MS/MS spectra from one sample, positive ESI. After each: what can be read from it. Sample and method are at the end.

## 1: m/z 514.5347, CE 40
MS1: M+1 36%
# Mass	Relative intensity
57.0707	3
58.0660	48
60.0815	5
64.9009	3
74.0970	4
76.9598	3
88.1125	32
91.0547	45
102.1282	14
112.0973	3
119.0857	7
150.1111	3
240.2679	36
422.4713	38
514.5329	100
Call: Composition C36H68N+; not identified further. Class: Benzene and substituted derivatives. RT = 17.1 min.
Assigned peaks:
  514.5329 = C36H68N+ precursor
  422.4713 = C29H60N+ (loss of C7H8)
  240.2679 = C16H34N+
  119.0857 = C9H11+
  102.1282 = C6H16N+
  91.0547 = C7H7+
  88.1125 = C5H14N+
  74.0970 = C4H12N+
  60.0815 = C3H10N+
  58.0660 = C3H8N+
  57.0707 = C4H9+

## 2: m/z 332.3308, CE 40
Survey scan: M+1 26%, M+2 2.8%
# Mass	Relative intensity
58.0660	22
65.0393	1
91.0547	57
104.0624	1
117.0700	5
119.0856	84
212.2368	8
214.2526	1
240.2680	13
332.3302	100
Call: Best ion formula, uncertain: C23H42N+. RT = 17.3 min.
Assigned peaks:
  332.3302 = C23H42N+ precursor
  240.2680 = C16H34N+ (loss of C7H8)
  212.2368 = C14H30N+ (loss of C9H12)
  119.0856 = C9H11+
  117.0700 = C9H9+
  91.0547 = C7H7+
  58.0660 = C3H8N+

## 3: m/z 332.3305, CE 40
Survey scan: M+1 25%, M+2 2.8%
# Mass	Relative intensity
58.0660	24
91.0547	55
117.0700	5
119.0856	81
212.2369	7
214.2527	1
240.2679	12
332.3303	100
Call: Best ion formula, uncertain: C23H42N+. RT = 17.0 min.
Candidates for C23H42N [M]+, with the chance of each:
  dodecyl-[(4-ethylphenyl)methyl]-dimethylazanium, CCCCCCCCCCCC[N+](C)(C)Cc1ccc(CC)cc1 (0.27)
  Benzyl-dimethyl-tetradecylammonium, CCCCCCCCCCCCCC[N+](C)(C)Cc1ccccc1 (0.08)
  dodecyl-dimethyl-(1-phenylpropan-2-yl)azanium, CCCCCCCCCCCC[N+](C)(C)C(C)Cc1ccccc1 (0.06)
  other (0.59)
Assigned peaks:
  332.3303 = C23H42N+ precursor
  240.2679 = C16H34N+ (loss of C7H8)
  212.2369 = C14H30N+ (loss of C9H12)
  119.0856 = C9H11+
  117.0700 = C9H9+
  91.0547 = C7H7+
  58.0660 = C3H8N+

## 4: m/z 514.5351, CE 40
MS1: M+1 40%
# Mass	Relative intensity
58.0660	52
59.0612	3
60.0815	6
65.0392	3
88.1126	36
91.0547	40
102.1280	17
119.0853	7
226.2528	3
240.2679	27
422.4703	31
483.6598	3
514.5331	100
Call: C36H68N+; most likely C36H68N as [M]+. No structure assigned. RT = 17.4 min.
Candidates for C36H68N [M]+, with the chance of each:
  benzyl-methyl-di(tetradecyl)azanium, CCCCCCCCCCCCCC[N+](C)(CCCCCCCCCCCCCC)Cc1ccccc1 (0.30)
  CCCCCCCCCCCCCCCCCCCCCCCCCCC[N+](C)(C)Cc1ccccc1 (in silico) (0.04)
  CCCCCCCCCCCCCCC[N+](C)(CCCCCCCCCCCCC)Cc1ccccc1 (in silico) (0.04)
  other (0.62)
Assigned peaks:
  514.5331 = C36H68N+ precursor
  240.2679 = C16H34N+
  226.2528 = C15H32N+
  119.0853 = C9H11+
  102.1280 = C6H16N+
  91.0547 = C7H7+
  88.1126 = C5H14N+
  65.0392 = C5H5+
  60.0815 = C3H10N+
  58.0660 = C3H8N+

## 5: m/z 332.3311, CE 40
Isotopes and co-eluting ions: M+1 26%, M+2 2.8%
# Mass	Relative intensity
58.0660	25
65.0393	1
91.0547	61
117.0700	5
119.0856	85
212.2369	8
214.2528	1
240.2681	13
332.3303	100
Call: Best ion formula, uncertain: C23H42N+. RT = 17.5 min.
Candidates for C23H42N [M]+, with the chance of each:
  dodecyl-[(4-ethylphenyl)methyl]-dimethylazanium, CCCCCCCCCCCC[N+](C)(C)Cc1ccc(CC)cc1 (0.27)
  Benzyl-dimethyl-tetradecylammonium, CCCCCCCCCCCCCC[N+](C)(C)Cc1ccccc1 (0.08)
  dodecyl-dimethyl-(1-phenylpropan-2-yl)azanium, CCCCCCCCCCCC[N+](C)(C)C(C)Cc1ccccc1 (0.06)
  other (0.59)
Assigned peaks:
  332.3303 = C23H42N+ precursor
  240.2681 = C16H34N+ (loss of C7H8)
  212.2369 = C14H30N+ (loss of C9H12)
  119.0856 = C9H11+
  117.0700 = C9H9+
  91.0547 = C7H7+
  58.0660 = C3H8N+

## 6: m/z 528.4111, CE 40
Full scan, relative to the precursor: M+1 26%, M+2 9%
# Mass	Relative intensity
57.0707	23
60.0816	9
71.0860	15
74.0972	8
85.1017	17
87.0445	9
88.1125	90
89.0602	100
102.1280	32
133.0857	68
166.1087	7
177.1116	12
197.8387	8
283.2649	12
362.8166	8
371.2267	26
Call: Composition C26H58NO9+; not identified further. Class: Organooxygen compounds. RT = 17.0 min.
Assigned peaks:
  371.2267 = C16H35O9+ (loss of C10H23N)
  283.2649 = C18H35O2+
  166.1087 = C6H16NO4+
  133.0857 = C6H13O3+
  89.0602 = C4H9O2+
  87.0445 = C4H7O2+
  85.1017 = C6H13+
  71.0860 = C5H11+
  57.0707 = C4H9+

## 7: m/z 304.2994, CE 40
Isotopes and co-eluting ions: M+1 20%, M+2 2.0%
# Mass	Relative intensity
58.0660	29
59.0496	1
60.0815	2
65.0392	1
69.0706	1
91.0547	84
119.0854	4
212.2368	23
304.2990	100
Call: [M]+ of C21H38N: Benzododecinium, CCCCCCCCCCCC[N+](C)(C)Cc1ccccc1, or an isomer much like it. RT = 17.2 min.
Candidates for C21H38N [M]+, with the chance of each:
  Benzododecinium, CCCCCCCCCCCC[N+](C)(C)Cc1ccccc1 (0.97)
  other (0.03)
Assigned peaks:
  304.2990 = C21H38N+ precursor
  212.2368 = C14H30N+ (loss of C7H8)
  119.0854 = C9H11+ (loss of C12H27N)
  91.0547 = C7H7+
  58.0660 = C3H8N+

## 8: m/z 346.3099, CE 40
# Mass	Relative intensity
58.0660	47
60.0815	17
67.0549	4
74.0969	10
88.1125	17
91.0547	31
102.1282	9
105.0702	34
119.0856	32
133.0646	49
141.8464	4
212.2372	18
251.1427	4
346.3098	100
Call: Composition C23H40NO+; not identified further. RT = 17.3 min.
Assigned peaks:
  346.3098 = C23H40NO+ precursor
  212.2372 = C14H30N+ (loss of C9H10O)
  133.0646 = C9H9O+
  119.0856 = C9H11+
  105.0702 = C8H9+
  102.1282 = C6H16N+
  91.0547 = C7H7+
  88.1125 = C5H14N+
  74.0969 = C4H12N+
  67.0549 = C5H7+
  60.0815 = C3H10N+
  58.0660 = C3H8N+

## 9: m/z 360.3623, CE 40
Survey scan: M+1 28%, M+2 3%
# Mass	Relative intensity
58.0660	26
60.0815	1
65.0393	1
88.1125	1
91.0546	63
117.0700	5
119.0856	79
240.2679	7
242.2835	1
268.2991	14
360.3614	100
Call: C25H46N+; most likely C25H46N as [M]+. No structure assigned. RT = 17.3 min.
Candidates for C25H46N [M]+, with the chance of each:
  (4-ethylphenyl)methyl-dimethyl-tetradecylazanium, CCCCCCCCCCCCCC[N+](C)(C)Cc1ccc(CC)cc1 (0.49)
  Cetalkonium, CCCCCCCCCCCCCCCC[N+](C)(C)Cc1ccccc1 (0.13)
  other (0.38)
Assigned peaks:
  360.3614 = C25H46N+ precursor
  240.2679 = C16H34N+ (loss of C9H12)
  119.0856 = C9H11+
  117.0700 = C9H9+
  91.0546 = C7H7+
  58.0660 = C3H8N+

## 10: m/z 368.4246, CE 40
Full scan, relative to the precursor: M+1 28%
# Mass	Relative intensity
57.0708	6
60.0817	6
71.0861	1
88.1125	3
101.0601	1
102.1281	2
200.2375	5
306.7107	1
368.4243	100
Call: Composition C25H54N+; not identified further. RT = 17.0 min.
Assigned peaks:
  368.4243 = C25H54N+ precursor
  200.2375 = C13H30N+ (loss of C12H24)
  102.1281 = C6H16N+
  88.1125 = C5H14N+
  71.0861 = C5H11+
  60.0817 = C3H10N+
  57.0708 = C4H9+

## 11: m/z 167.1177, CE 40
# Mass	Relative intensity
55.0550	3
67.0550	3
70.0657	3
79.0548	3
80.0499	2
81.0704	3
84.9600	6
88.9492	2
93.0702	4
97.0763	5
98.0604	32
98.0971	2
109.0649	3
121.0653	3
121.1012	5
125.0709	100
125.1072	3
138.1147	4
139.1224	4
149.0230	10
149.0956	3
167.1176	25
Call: Composition C9H15N2O+; not identified further. RT = 17.1 min.
Assigned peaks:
  167.1176 = C9H15N2O+ precursor
  139.1224 = C8H15N2+ (loss of CO)
  125.0709 = C6H9N2O+ (loss of C3H6)
  98.0604 = C5H8NO+ (loss of C4H7N)
  97.0763 = C5H9N2+ (loss of C4H6O)
  93.0702 = C7H9+ (loss of C2H6N2O)

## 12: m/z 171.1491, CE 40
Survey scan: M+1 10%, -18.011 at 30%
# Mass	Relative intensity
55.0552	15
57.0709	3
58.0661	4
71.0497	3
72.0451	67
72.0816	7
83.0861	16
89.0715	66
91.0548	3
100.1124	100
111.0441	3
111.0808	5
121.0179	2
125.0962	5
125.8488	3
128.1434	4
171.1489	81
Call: C9H19N2O+; most likely C9H18N2O as [M+H]+. No structure assigned. RT = 17.1 min.
Assigned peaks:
  171.1489 = C9H19N2O+ precursor
  128.1434 = C8H18N+ (loss of HNCO)
  125.0962 = C8H13O+ (loss of CH6N2)
  111.0808 = C7H11O+ (loss of C2H8N2)
  100.1124 = C6H14N+ (loss of C3H5NO)
  89.0715 = C3H9N2O+ (loss of C6H10)
  83.0861 = C6H11+ (loss of C3H8N2O)
  72.0816 = C4H10N+ (loss of C5H9NO)
  72.0451 = C3H6NO+ (loss of C6H13N)
  55.0552 = C4H7+ (loss of C5H12N2O)

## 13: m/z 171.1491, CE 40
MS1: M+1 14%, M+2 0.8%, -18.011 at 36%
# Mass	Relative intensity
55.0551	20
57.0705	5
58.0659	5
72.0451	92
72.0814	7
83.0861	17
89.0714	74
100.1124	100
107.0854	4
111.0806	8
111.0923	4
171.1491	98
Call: C9H19N2O+; most likely C9H18N2O as [M+H]+. No structure assigned. RT = 17.3 min.
Assigned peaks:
  171.1491 = C9H19N2O+ precursor
  111.0923 = C6H11N2+ (loss of C3H8O)
  111.0806 = C7H11O+ (loss of C2H8N2)
  100.1124 = C6H14N+ (loss of C3H5NO)
  89.0714 = C3H9N2O+ (loss of C6H10)
  83.0861 = C6H11+ (loss of C3H8N2O)
  72.0814 = C4H10N+ (loss of C5H9NO)
  72.0451 = C3H6NO+ (loss of C6H13N)
  58.0659 = C3H8N+ (loss of C6H11NO)
  57.0705 = C4H9+ (loss of C5H10N2O)
  55.0551 = C4H7+ (loss of C5H12N2O)

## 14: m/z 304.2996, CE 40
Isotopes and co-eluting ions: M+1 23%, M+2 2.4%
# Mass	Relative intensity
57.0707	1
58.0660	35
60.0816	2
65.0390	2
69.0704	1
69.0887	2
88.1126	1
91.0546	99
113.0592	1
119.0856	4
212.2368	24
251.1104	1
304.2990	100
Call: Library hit: Benzododecinium; C21H38N; [M]+; CCCCCCCCCCCC[N+](C)(C)Cc1ccccc1. Chain, branch and double-bond positions are not determined. RT = 17.4 min.
Assigned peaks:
  304.2990 = C21H38N+ precursor
  212.2368 = C14H30N+ (loss of C7H8)
  91.0546 = C7H7+
  65.0390 = C5H5+
  58.0660 = C3H8N+
  57.0707 = C4H9+

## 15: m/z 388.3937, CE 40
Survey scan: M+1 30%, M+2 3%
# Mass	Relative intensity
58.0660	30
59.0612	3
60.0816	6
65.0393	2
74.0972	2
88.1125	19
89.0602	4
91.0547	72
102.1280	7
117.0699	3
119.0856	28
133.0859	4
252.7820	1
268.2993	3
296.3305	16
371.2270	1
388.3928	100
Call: Composition C27H50N+; not identified further. RT = 17.4 min.
Assigned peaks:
  388.3928 = C27H50N+ precursor
  296.3305 = C20H42N+ (loss of C7H8)
  268.2993 = C18H38N+ (loss of C9H12)
  119.0856 = C9H11+
  117.0699 = C9H9+
  102.1280 = C6H16N+
  91.0547 = C7H7+
  88.1125 = C5H14N+
  60.0816 = C3H10N+
  58.0660 = C3H8N+

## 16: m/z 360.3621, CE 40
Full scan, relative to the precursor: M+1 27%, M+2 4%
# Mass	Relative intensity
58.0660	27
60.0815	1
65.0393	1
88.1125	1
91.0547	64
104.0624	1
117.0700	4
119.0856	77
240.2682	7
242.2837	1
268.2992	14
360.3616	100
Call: Composition C25H46N+; not identified further. RT = 17.0 min.
Assigned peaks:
  360.3616 = C25H46N+ precursor
  268.2992 = C18H38N+ (loss of C7H8)
  240.2682 = C16H34N+ (loss of C9H12)
  119.0856 = C9H11+
  117.0700 = C9H9+
  91.0547 = C7H7+
  58.0660 = C3H8N+

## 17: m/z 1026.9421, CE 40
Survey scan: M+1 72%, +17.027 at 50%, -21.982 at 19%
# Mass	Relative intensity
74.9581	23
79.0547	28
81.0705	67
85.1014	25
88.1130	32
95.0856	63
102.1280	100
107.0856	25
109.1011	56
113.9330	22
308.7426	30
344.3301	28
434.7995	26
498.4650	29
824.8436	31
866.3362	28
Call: Composition C66H124NO6+; not identified further. Class: Glycerolipids. RT = 17.0 min.
Assigned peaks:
  824.8436 = C53H110NO4+
  109.1011 = C8H13+
  107.0856 = C8H11+
  95.0856 = C7H11+
  85.1014 = C6H13+
  81.0705 = C6H9+
  79.0547 = C6H7+

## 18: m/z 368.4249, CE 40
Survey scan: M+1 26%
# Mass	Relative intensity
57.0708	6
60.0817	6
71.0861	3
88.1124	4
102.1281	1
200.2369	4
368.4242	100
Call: Composition C25H54N+; not identified further. RT = 17.3 min.
Assigned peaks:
  368.4242 = C25H54N+ precursor
  200.2369 = C13H30N+ (loss of C12H24)
  102.1281 = C6H16N+
  88.1124 = C5H14N+
  71.0861 = C5H11+
  60.0817 = C3H10N+
  57.0708 = C4H9+

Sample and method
Organism: Mus musculus
Mass spectrometer: Thermo Q Exactive Plus Orbitrap
Material: heart
Genotype: Fgf21 floxed control (wild type)
Time: 3 days post-surgery
Method: positive ion mode, reversed phase C18
Treatment: transverse aortic constriction
Sample: surgery: TAC
Title: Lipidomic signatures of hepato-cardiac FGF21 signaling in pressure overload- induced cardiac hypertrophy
